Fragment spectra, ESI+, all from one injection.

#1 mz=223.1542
79.0545  42 (C6H7+ loss of C4H16O5)
81.0701  270 (C6H9+ loss of C4H14O5)
83.0858  17 (C6H11+ loss of C4H12O5)
87.0442  270 (C4H7O2+ loss of C6H16O3)
89.0598  999 (C4H9O2+ loss of C6H14O3)
99.0805  724 (C6H11O+ loss of C4H12O4)
103.0753  13 (C5H11O2+ loss of C5H12O3)
107.0704  264 (C4H11O3+ loss of C6H12O2)
117.0911  92 (C6H13O2+ loss of C4H10O3)
119.0703  13 (C5H11O3+ loss of C5H12O2)
149.0235  14
175.1331  35 (C9H19O3+ loss of CH4O2)
178.0856  11
187.1331  38
191.0809  11
191.1182  14
205.0981  20
205.1430  29 (C10H21O4+ loss of H2O)
206.0817  10
207.9568  17
223.1523  160 (precursor)
ID: Level 3: related to the [M+H]+ ion of 2,2'-(Oxydimethanediyl)bis(2-ethylpropane-1,3-diol), CCC(CO)(CO)COCC(CC)(CO)CO, with -C2H4 (-28.0313 Da). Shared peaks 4, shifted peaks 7. Likely C10H22O5, observed as [M+H]+. The link is tentative. RT = 175 s

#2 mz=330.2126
87.0442  999 (C4H7O2+)
89.0598  37
95.0491  10
113.0598  16
131.0704  57 (C6H11O3+ loss of C7H21NO5)
157.0862  28
175.0968  250 (C8H15O4+ loss of C5H17NO4)
231.1015  11
249.1121  19
263.1492  54 (C12H23O6+ loss of CH9NO2)
277.1078  22
295.1187  37
313.1295  25
ID: The ion is C13H32NO8+. This ion alone may not settle the call. (p = 0.95). RT = 181 s

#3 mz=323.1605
124.0759  72 (C7H10NO+ loss of C9H13NO4)
138.0915  47 (C8H12NO+ loss of C8H11NO4)
164.0705  51 (C9H10NO2+ loss of C7H13NO3)
182.0812  50 (C9H12NO3+ loss of C7H11NO2)
245.1313  74
246.1124  76 (C14H16NO3+ loss of C2H7NO2)
259.1065  44
260.1284  71 (C15H18NO3+ loss of CH5NO2)
263.1028  47 (C13H15N2O4+ loss of C3H8O)
263.1389  85 (C14H19N2O3+ loss of C2H4O2)
273.1235  133 (C15H17N2O3+ loss of CH6O2)
277.1177  74 (C14H17N2O4+ loss of C2H6O)
277.1534  55
278.1400  71 (C15H20NO4+ loss of CH3NO)
287.1347  54
288.1237  49 (C16H18NO4+ loss of H2O + NH3)
291.0984  77
291.1343  276 (C15H19N2O4+ loss of CH4O)
305.1126  205
305.1494  360 (C16H21N2O4+ loss of H2O)
306.1329  234
323.1610  999 (precursor)
ID: The ion is C16H23N2O5+. (p = 0.99). RT = 201 s

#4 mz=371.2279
87.0442  46 (C4H7O2+)
89.0598  999 (C4H9O2+)
131.0706  14
133.0860  568 (C6H13O3+)
177.1123  109 (C8H17O4+ loss of C8H18O5)
221.1387  11
283.1752  12
327.2022  12
336.1530  10
354.1263  10
ID: The ion is C16H35O9+. (p = 0.99). RT = 208 s

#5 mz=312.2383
81.0701  340 (C6H9+)
83.0858  80 (C6H11+)
87.0442  218 (C4H7O2+)
89.0598  326 (C4H9O2+)
99.0806  716 (C6H11O+)
107.0704  105 (C4H11O3+)
131.1068  77 (C7H15O2+ loss of C7H19NO4)
133.0860  91 (C6H13O3+ loss of C8H21NO3)
138.0915  83
140.1070  72
143.1068  732 (C8H15O2+ loss of C6H19NO4)
161.1175  94 (C8H17O3+ loss of C6H17NO3)
187.1331  177
205.1435  61
249.1700  165 (C12H25O5+ loss of C2H9NO)
266.1392  65
267.1805  999 (C12H27O6+ loss of C2H7N)
276.1241  63
277.1083  127
294.0977  74
294.1343  139
295.1215  157
ID: Likely formula C14H30O6 ([M+NH4]+, ion C14H34NO6+). Likely class: Organooxygen compounds. (p = 0.92). RT = 216 s

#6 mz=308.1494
107.0856  110 (C8H11+)
121.1013  55 (C9H13+ loss of C7H9NO5)
138.0914  75 (C8H12NO+ loss of C8H10O4)
139.1118  47 (C9H15O+ loss of C7H7NO4)
149.0963  131 (C10H13O+ loss of C6H9NO4)
150.0915  309 (C9H12NO+ loss of C7H10O4)
153.0550  49 (C8H9O3+ loss of C8H13NO2)
167.1068  164 (C10H15O2+ loss of C6H7NO3)
202.1226  93 (C13H16NO+ loss of C3H6O4)
230.1178  169 (C14H16NO2+ loss of C2H6O3)
234.1128  38
241.1436  47 (C13H21O4+ loss of C3HNO)
248.1281  60 (C14H18NO3+ loss of C2H4O2)
258.1128  999 (C15H16NO3+ loss of CH6O2)
262.1437  98 (C15H20NO3+ loss of CH2O2)
272.2006  95
273.1127  49 (C16H17O4+ loss of H2O + NH3)
276.1232  384 (C15H18NO4+ loss of CH4O)
290.1395  89 (C16H20NO4+ loss of H2O)
290.1763  39
291.1237  71 (C16H19O5+ loss of NH3)
308.1492  843 (precursor)
ID: Likely formula C16H21NO5 ([M+H]+, ion C16H22NO5+). (p = 0.88). RT = 334 s

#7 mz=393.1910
81.0702  437 (C6H9+)
93.0699  431 (C7H9+)
171.1170  377 (C13H15+)
173.0964  449 (C12H13O+)
187.1117  390 (C13H15O+)
227.1073  490 (C15H15O2+ loss of C6H14O5)
251.1432  590 (C18H19O+ loss of C3H10O6)
255.1382  503 (C17H19O2+ loss of C4H10O5)
269.1535  964 (C18H21O2+ loss of C3H8O5)
283.1329  473 (C18H19O3+ loss of C3H10O4)
287.1641  413 (C18H23O3+ loss of C3H6O4)
297.1487  840 (C19H21O3+ loss of C2H8O4)
315.1593  999 (C19H23O4+ loss of C2H6O3)
329.1749  569 (C20H25O4+ loss of CH2O2 + H2O)
333.1699  419 (C19H25O5+ loss of C2H4O2)
343.1548  451 (C20H23O5+ loss of CH6O2)
347.1855  429 (C20H27O5+ loss of CH2O2)
357.1693  541 (C21H25O5+ loss of 2 H2O)
361.1657  717 (C20H25O6+ loss of CH4O)
375.1810  956 (C21H27O6+ loss of H2O)
376.1816  657
393.1920  760 (precursor)
ID: The ion is C21H29O7+. (p = 1.00). RT = 419 s

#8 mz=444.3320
81.0703  80 (C6H9+)
93.0699  85 (C7H9+)
95.0857  105 (C7H11+)
107.0857  91 (C8H11+)
109.0649  91 (C7H9O+)
119.0859  95 (C9H11+)
121.1013  97 (C9H13+)
123.0806  71 (C8H11O+)
133.1008  94 (C10H13+)
135.0804  68 (C9H11O+)
145.1014  70 (C11H13+)
149.0966  84 (C10H13O+)
159.0803  68 (C11H11O+)
173.0959  80 (C12H13O+)
193.0861  122 (C11H13O3+)
203.1276  86 (C10H19O4+)
236.1494  121 (C10H22NO5+)
363.1409  69
377.2016  68
395.1636  82
427.2129  123
444.3317  999 (precursor)
ID: [M+H]+ of LDGTS 14:1, C24H45NO6 (rule-based lipid annotation). RT = 549 s

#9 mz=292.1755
79.0545  17
81.0701  210 (C6H9+)
95.0856  628 (C7H11+ loss of C6H15NO6)
99.0806  19
123.0805  497 (C8H11O+ loss of C5H15NO5)
141.0911  14
155.1068  999 (C9H15O2+ loss of C4H11NO4)
173.1172  27
215.1280  238 (C11H19O4+ loss of C2H7NO2)
275.1646  13
ID: The ion is C13H26NO6+. (p = 1.00). RT = 553 s

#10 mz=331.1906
79.0545  365 (C6H7+)
81.0701  476 (C6H9+)
91.0543  646 (C7H7+)
93.0700  431 (C7H9+)
105.0700  878 (C8H9+)
107.0856  349 (C8H11+)
117.0700  325 (C9H9+)
119.0857  569 (C9H11+)
131.0857  420 (C10H11+)
133.1013  376 (C10H13+ loss of C10H14O4)
135.0806  343 (C9H11O+ loss of C11H16O3)
143.0858  305 (C11H11+ loss of C9H16O4)
145.1014  713 (C11H13+ loss of C9H14O4)
147.1170  999 (C11H15+ loss of C9H12O4)
157.1013  309 (C12H13+ loss of C8H14O4)
159.1170  391 (C12H15+ loss of C8H12O4)
163.0756  784 (C10H11O2+ loss of C10H16O2)
169.1014  394 (C13H13+ loss of C7H14O4)
171.1171  302 (C13H15+ loss of C7H12O4)
183.1170  295 (C14H15+ loss of C6H12O4)
187.1119  427 (C13H15O+ loss of C7H12O3)
331.1903  512 (precursor)
ID: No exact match. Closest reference: 9-hydroxy-1,4a-dimethyl-7-propan-2-yl-2,3,4,9,10,10a-hexahydrophenanthrene-1-carboxylic acid, CC(C)c1ccc2c(c1)C(O)CC1C(C)(C(=O)O)CCCC21C ([M+H]+ 317.2111), shifted by +13.9793 (+O -H2). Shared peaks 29, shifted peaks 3. Formula C20H26O4, [M+H]+. Treat the relationship as a lead only. RT = 559 s

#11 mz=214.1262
81.0700  35
83.0858  11
85.1014  24
95.0856  44 (C7H11+ loss of C4H9NOS)
98.0967  15
100.1123  59 (C6H14N+ loss of C5H6OS)
102.0010  999 (C3H4NOS+ loss of C8H16)
109.1012  17
122.1052  11
161.1325  30
169.1708  24
172.1209  12
179.1430  15
214.1261  508 (precursor)
ID: The ion is C11H20NOS+. (p = 1.00). RT = 559 s

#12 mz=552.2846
81.0701  17
86.0966  185 (C5H12N+)
91.0542  15
93.0700  20
95.0858  22
99.0441  17
104.1071  756 (C5H14NO+)
105.0699  22
107.0855  21
109.0647  15
109.1010  17
119.0857  19
121.1014  24
125.0000  85
135.0803  19
145.1009  20
149.0962  15
184.0736  999
498.2963  14
516.3095  15
534.2755  33
552.2836  106 (precursor)
ID: Best formula C26H47ClNO7P as [M+H]+; not identified further. RT = 566 s

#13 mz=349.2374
79.0545  566 (C6H7+)
81.0702  383 (C6H9+)
87.0806  257
91.0543  427 (C7H7+)
93.0700  999 (C7H9+)
95.0856  461 (C7H11+)
105.0700  389 (C8H9+)
107.0857  583 (C8H11+)
117.0700  343 (C9H9+)
119.0857  396 (C9H11+)
121.1013  499 (C9H13+)
131.0857  451 (C10H11+)
133.1013  341 (C10H13+)
135.0805  703 (C9H11O+)
145.1014  437 (C11H13+)
147.0806  291 (C10H11O+)
149.0965  332 (C10H13O+)
153.0911  261 (C9H13O2+ loss of C12H20O2)
157.1015  296 (C12H13+ loss of C9H20O4)
159.1170  278 (C12H15+ loss of C9H18O4)
169.1013  292 (C13H13+ loss of C8H20O4)
183.1170  278 (C14H15+ loss of C7H18O4)
ID: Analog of 7-hydroxy-1,4a-dimethyl-9-oxo-7-propan-2-yl-2,3,4,4b,5,6,10,10a-octahydrophenanthrene-1-carboxylic acid (CC(C)C1(O)C=C2C(=O)CC3C(C)(C(=O)O)CCCC3(C)C2CC1); mass difference +14.0157, +CH2. (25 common, 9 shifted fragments) Likely C21H32O4, observed as [M+H]+. Probably one more CH2 (methylated form or homolog); the site is not known. The formula is firmer than the structure. RT = 607 s

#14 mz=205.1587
81.0702  31 (C6H9+ loss of C8H12O)
91.0540  34 (C7H7+ loss of C7H14O)
93.0700  59 (C7H9+ loss of C7H12O)
95.0858  40 (C7H11+ loss of C7H10O)
105.0699  53 (C8H9+ loss of C6H12O)
107.0856  116 (C8H11+ loss of C6H10O)
109.1013  32 (C8H13+ loss of C6H8O)
119.0856  67 (C9H11+ loss of C5H10O)
121.1011  59 (C9H13+ loss of C5H8O)
131.0858  66 (C10H11+ loss of C4H10O)
135.0804  50 (C9H11O+ loss of C5H10)
135.1165  51 (C10H15+ loss of C4H6O)
145.1015  174 (C11H13+ loss of C3H8O)
147.1168  61 (C11H15+ loss of C3H6O)
149.0236  30
149.0965  62 (C10H13O+ loss of C4H8)
159.1174  75 (C12H15+ loss of C2H6O)
161.1323  71 (C12H17+ loss of C2H4O)
163.1121  44 (C11H15O+ loss of C3H6)
163.1483  210 (C12H19+ loss of C2H2O)
187.1488  87 (C14H19+ loss of H2O)
205.1590  999 (precursor)
ID: The ion is C14H21O+. (p = 1.00). RT = 622 s

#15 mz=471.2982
81.0701  132 (C6H9+)
85.0651  83 (C5H9O+)
89.0599  88
93.0700  114 (C7H9+)
95.0857  153 (C7H11+)
98.0965  262 (C6H12N+)
105.0699  105 (C8H9+)
107.0856  130 (C8H11+)
109.1015  160 (C8H13+)
119.0858  151
121.1014  145 (C9H13+)
123.0804  81 (C8H11O+)
126.0916  781 (C7H12NO+)
133.1014  103 (C10H13+)
135.0809  84
145.1013  82 (C11H13+)
149.0966  82
159.1171  107 (C12H15+)
161.1329  95
173.1326  83 (C13H17+)
280.2648  139 (C18H34NO+ loss of C5H6FN3O4)
426.2404  999 (C21H33FN3O5+ loss of C2H7N)
ID: Best formula C23H39FN4O5 as [M+H]+; not identified further. RT = 631 s

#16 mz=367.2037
81.0703  421 (C6H9+)
91.0543  314 (C7H7+)
93.0700  399 (C7H9+)
95.0857  361 (C7H11+)
97.0651  312 (C6H9O+)
105.0702  361 (C8H9+)
107.0856  295 (C8H11+)
109.1014  284 (C8H13+)
119.0856  352 (C9H11+)
131.0859  334 (C10H11+)
133.1014  265 (C10H13+)
143.0857  291 (C11H11+)
145.1013  660 (C11H13+)
147.0806  264 (C10H11O+)
157.1009  318 (C12H13+)
159.1170  335 (C12H15+)
169.1014  484 (C13H13+ loss of C7H19O4P)
187.1123  593 (C13H15O+ loss of C7H17O3P)
219.1172  343 (C17H15+ loss of C3H17O4P)
219.1387  436
335.1736  451
367.2043  999 (precursor)
ID: Ion C20H32O4P+; neutral C20H31O4P, RDBE 6; structure open. RT = 637 s

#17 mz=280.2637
81.0701  999 (C6H9+ loss of C12H25NO)
83.0858  476 (C6H11+ loss of C12H23NO)
93.0699  180 (C7H9+ loss of C11H25NO)
95.0856  929 (C7H11+ loss of C11H23NO)
97.1013  351 (C7H13+ loss of C11H21NO)
105.0702  246 (C8H9+ loss of C10H25NO)
107.0859  275 (C8H11+ loss of C10H23NO)
109.1013  687 (C8H13+ loss of C10H21NO)
114.0913  172 (C6H12NO+ loss of C12H22)
119.0857  308 (C9H11+ loss of C9H23NO)
121.1013  329 (C9H13+ loss of C9H21NO)
123.1171  377 (C9H15+ loss of C9H19NO)
133.1013  399 (C10H13+ loss of C8H21NO)
135.1170  256 (C10H15+ loss of C8H19NO)
147.1172  275 (C11H15+ loss of C7H19NO)
161.1322  239
163.1481  231 (C12H19+ loss of C6H15NO)
179.1795  163 (C13H23+ loss of C5H11NO)
189.1638  171
245.2264  812 (C18H29+ loss of H2O + NH3)
263.2372  732 (C18H31O+ loss of NH3)
280.2635  538 (precursor)
ID: The ion is C18H34NO+. Likely class: Fatty Acyls. (p = 0.99). RT = 641 s

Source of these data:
Source given for the study: Ocean Environmental Samples
Acquired on: Q Exactive
Sample: method: Q Exactive
Data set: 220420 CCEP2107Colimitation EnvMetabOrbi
Tags: Ocean
